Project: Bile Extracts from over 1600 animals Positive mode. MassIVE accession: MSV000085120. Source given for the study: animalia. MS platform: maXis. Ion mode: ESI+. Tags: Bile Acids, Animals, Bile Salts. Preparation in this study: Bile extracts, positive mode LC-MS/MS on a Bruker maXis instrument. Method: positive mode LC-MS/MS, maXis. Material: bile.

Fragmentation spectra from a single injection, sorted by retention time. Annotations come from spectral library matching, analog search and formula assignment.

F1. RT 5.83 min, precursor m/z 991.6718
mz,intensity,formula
184.073,999,C5H15NO4P+
496.339,375,
497.339,103,
518.319,65,
185.076,48,
104.105,37,
542.316,33,
498.338,27,
459.250,26,
991.684,23,
496.212,22,
Annotation: Composition C48H101N2O14P2+; not identified further. Likely class: Glycerophospholipids.

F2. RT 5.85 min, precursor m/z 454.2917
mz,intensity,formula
313.271,999,
314.276,201,
282.278,140,C18H36NO+
283.284,46,
239.229,43,
155.007,41,
184.069,25,
313.176,24,
Annotation: Level 3: LPE 16:0 | C21H44NO7P | [M+H]+. Branching and the place of the chain on the backbone are not determined.

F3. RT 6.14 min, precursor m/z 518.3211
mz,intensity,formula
184.072,999,
104.106,157,C5H14NO+
459.247,109,C21H41NaO7P+ (loss of C3H9N)
124.999,39,
313.276,34,
146.979,31,
258.108,22,
460.249,21,
504.342,20,
Annotation: Composition C24H50NNaO7P+; not identified further. Likely class: Glycerophospholipids.

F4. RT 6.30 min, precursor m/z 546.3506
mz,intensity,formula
146.981,999,C2H5NaO4P+
341.302,831,C21H41O3+
487.278,752,C23H45NaO7P+ (loss of C3H9N)
342.304,219,
546.350,206,C26H54NNaO7P+ (precursor)
488.280,190,
104.106,168,C5H14NO+
184.072,135,
485.258,116,
285.277,55,
164.993,36,
240.098,35,
363.286,33,
489.270,32,
486.268,29,
147.986,27,
95.085,26,C7H11+
267.272,26,
343.300,25,
339.284,25,
109.099,24,
443.257,20,
Annotation: Tentative: LPC 18:0 (C26H54NO7P, [M+Na]+). Class: lysophosphatidylcholine.

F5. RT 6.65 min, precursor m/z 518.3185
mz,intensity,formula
184.073,999,
104.106,208,C5H14NO+
459.238,195,
313.272,98,C19H37O3+
124.999,87,
258.114,64,
460.256,60,
337.250,53,
146.976,48,
518.313,48,
460.224,42,
107.054,31,
459.180,31,
135.003,29,
199.147,26,
314.269,26,
462.267,25,
244.184,25,
439.212,24,
253.146,23,
476.284,23,
205.152,22,
315.152,22,
Annotation: Composition C24H50NNaO7P+; not identified further. Likely class: Glycerophospholipids.

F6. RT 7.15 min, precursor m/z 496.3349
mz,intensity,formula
184.072,999,C5H15NO4P+
104.107,128,C5H14NO+
237.147,115,C14H21O3+
185.078,75,
124.998,63,
496.333,47,C24H51NO7P+ (precursor)
313.277,41,
209.108,34,
478.317,28,
258.089,22,
237.088,20,
Annotation: Composition C24H51NO7P+; not identified further. Likely class: Glycerophospholipids.

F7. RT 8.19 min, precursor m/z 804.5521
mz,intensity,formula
184.074,999,C12H10NO+
146.979,214,
621.478,209,
185.074,127,
622.483,118,C40H64NO4+
746.463,79,
200.947,78,
599.520,70,
745.498,68,
745.356,64,
745.468,61,
226.947,58,
599.473,51,
123.127,49,
164.991,48,
270.967,43,
621.397,39,
278.147,36,
601.505,35,
747.481,35,
209.106,35,
146.936,33,
540.799,33,
600.489,33,
158.967,32,
124.996,31,
190.917,31,
216.916,31,
Annotation: [M+H]+ of PC 38:7, C46H78NO8P.

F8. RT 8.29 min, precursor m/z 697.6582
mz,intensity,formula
360.322,999,C22H43NNaO+
361.322,223,C23H41N2O+
226.949,143,
184.067,123,
158.963,57,
263.146,51,
221.119,50,
200.940,48,
237.132,48,
264.171,47,
175.136,47,
420.904,44,
252.881,43,
196.122,41,
328.302,41,
135.001,38,
360.235,37,
326.300,36,
174.945,35,
296.297,34,
289.980,34,
367.224,34,
298.316,33,
Annotation: Composition C44H86N2NaO2+; not identified further.

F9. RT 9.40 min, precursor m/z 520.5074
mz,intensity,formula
264.269,999,
265.271,191,
282.276,185,
252.268,111,C17H34N+
253.272,44,
264.198,38,
236.235,35,
184.073,29,
502.330,25,
264.176,25,
265.232,22,
109.083,22,
256.249,22,
283.289,21,
165.172,20,
Annotation: Cer 18:1;O2/16:0, C34H67NO3, [M+H-H2O]+; ceramide by its class-specific fragments.

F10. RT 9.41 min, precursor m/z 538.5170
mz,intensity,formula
264.267,999,C18H34N+
265.269,200,
282.280,193,
252.267,130,C17H34N+
200.953,39,
283.281,38,
236.237,25,
253.265,24,
Annotation: ceramide; Cer 18:1;O2/16:0; C34H67NO3; [M+H]+.

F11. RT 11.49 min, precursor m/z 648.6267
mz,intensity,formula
264.268,999,C18H34N+
226.953,143,
282.281,127,
265.263,124,
252.256,84,
158.964,76,
645.606,71,
283.276,36,
253.272,31,
631.660,27,
646.608,25,
95.086,21,
243.934,21,
266.267,21,
Annotation: C42H82NO3+; most likely C42H81NO3 as [M+H]+. No structure assigned. Likely class: Sphingolipids.
